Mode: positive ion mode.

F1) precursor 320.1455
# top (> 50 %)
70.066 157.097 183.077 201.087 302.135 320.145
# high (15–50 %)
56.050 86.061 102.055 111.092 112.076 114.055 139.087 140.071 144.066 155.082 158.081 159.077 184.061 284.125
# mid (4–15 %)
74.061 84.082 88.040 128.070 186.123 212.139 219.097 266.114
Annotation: C12H22N3O7+; most likely C12H21N3O7 as [M+H]+. No structure assigned. RT 0.3 min.
Candidates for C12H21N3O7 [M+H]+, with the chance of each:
13% NC(CCNC(C(=O)O)C(O)CN1CCC1C(=O)O)C(=O)O (in silico)
6% NC(C(=O)O)C(O)CNC(CCN1CCC1C(=O)O)C(=O)O
4% NC(CC(NCC(O)CN1CCC1C(=O)O)C(=O)O)C(=O)O (in silico)
77% none of these
Peak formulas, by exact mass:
56.050: C3H6N+
70.066: C4H8N+
74.061: C3H8NO+
84.082: C5H10N+
86.061: C4H8NO+
88.040: C3H6NO2+
102.055: C4H8NO2+
111.092: C6H11N2+
112.076: C6H10NO+
114.055: C5H8NO2+
128.070: C6H10NO2+
139.087: C7H11N2O+
140.071: C7H10NO2+
144.066: C6H10NO3+
155.082: C7H11N2O2+
157.097: C7H13N2O2+
158.081: C7H12NO3+
159.077: C6H11N2O3+
183.077: C8H11N2O3+
184.061: C8H10NO4+
186.123: C8H16N3O2+
201.087: C8H13N2O4+
212.139: C10H18N3O2+
266.114: C12H16N3O4+
284.125: C12H18N3O5+
302.135: C12H20N3O6+
320.145: precursor

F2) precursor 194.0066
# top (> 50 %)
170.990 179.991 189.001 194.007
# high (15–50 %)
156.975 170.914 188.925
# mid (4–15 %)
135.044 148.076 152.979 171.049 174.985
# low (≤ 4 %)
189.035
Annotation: Not annotated. RT 0.3 min.

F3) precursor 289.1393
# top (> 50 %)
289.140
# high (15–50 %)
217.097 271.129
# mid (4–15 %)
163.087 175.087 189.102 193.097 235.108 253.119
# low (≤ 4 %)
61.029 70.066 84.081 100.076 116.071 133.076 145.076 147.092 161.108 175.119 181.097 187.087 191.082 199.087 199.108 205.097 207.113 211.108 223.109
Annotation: C12H21N2O6+; most likely C12H20N2O6 as [M+H]+. No structure assigned. Class: Diazines. RT 0.4 min.
Candidates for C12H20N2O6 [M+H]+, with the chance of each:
9% 4-[6-(2,3,4-trihydroxybutyl)pyrazin-2-yl]butane-1,2,3-triol, OCC(O)C(O)Cc1cncc(CC(O)C(O)CO)n1
8% 4-[5-(2,3,4-trihydroxybutyl)pyrazin-2-yl]butane-1,2,3-triol, OCC(O)C(O)Cc1cnc(CC(O)C(O)CO)cn1 (in silico)
4% 1-[5-(3,4-dihydroxybutyl)pyrazin-2-yl]butane-1,2,3,4-tetrol, OCC(O)CCc1cnc(C(O)C(O)C(O)CO)cn1
79% none of these
Peak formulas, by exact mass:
61.029: C2H5O2+
70.066: C4H8N+
84.081: C5H10N+
100.076: C5H10NO+
116.071: C5H10NO2+
133.076: C8H9N2+
145.076: C9H9N2+
147.092: C9H11N2+
161.108: C10H13N2+
163.087: C9H11N2O+
175.087: C10H11N2O+
181.097: C9H13N2O2+
187.087: C11H11N2O+
189.102: C11H13N2O+
191.082: C10H11N2O2+
193.097: C10H13N2O2+
199.087: C12H11N2O+
199.108: C9H15N2O3+
205.097: C11H13N2O2+
207.113: C11H15N2O2+
211.108: C10H15N2O3+
217.097: C12H13N2O2+
223.109: C11H15N2O3+
235.108: C12H15N2O3+
253.119: C12H17N2O4+
271.129: C12H19N2O5+
289.140: precursor

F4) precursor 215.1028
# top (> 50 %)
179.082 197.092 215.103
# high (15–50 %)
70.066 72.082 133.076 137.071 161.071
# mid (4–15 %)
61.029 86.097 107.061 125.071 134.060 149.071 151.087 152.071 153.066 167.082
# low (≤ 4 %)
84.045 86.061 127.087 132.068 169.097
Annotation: C9H15N2O4+; most likely C9H14N2O4 as [M+H]+. No structure assigned. RT 0.4 min.
Peak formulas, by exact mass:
61.029: C2H5O2+
70.066: C4H8N+
72.082: C4H10N+
84.045: C4H6NO+
86.061: C4H8NO+
86.097: C5H12N+
107.061: C6H7N2+
125.071: C6H9N2O+
127.087: C6H11N2O+
133.076: C8H9N2+
134.060: C8H8NO+
137.071: C7H9N2O+
149.071: C8H9N2O+
151.087: C8H11N2O+
152.071: C8H10NO2+
153.066: C7H9N2O2+
161.071: C9H9N2O+
167.082: C8H11N2O2+
169.097: C8H13N2O2+
179.082: C9H11N2O2+
197.092: C9H13N2O3+
215.103: precursor

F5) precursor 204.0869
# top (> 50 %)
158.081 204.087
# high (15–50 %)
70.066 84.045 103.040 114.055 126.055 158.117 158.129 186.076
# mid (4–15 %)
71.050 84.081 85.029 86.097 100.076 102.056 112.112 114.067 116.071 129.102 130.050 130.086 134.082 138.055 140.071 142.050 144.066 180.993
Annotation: Ion formula C8H14NO5+; adduct and structure open. RT 0.4 min.
Peak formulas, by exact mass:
70.066: C4H8N+
71.050: C4H7O+
84.045: C4H6NO+
84.081: C5H10N+
85.029: C4H5O2+
86.097: C5H12N+
100.076: C5H10NO+
102.056: C4H8NO2+
103.040: C4H7O3+
114.055: C5H8NO2+
116.071: C5H10NO2+
126.055: C6H8NO2+
130.050: C5H8NO3+
130.086: C6H12NO2+
134.082: C5H12NO3+
138.055: C7H8NO2+
140.071: C7H10NO2+
142.050: C6H8NO3+
144.066: C6H10NO3+
158.081: C7H12NO3+
186.076: C8H12NO4+
204.087: precursor

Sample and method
Sample origin: Homo sapiens
MS platform: Q Exactive
Clinical group: rheumatoid arthritis
Material: feces
Extract: methanol-water (1:1)
Treatment: anti-inflammatory diet
Method: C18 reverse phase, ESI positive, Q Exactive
Time: visit T3
Title: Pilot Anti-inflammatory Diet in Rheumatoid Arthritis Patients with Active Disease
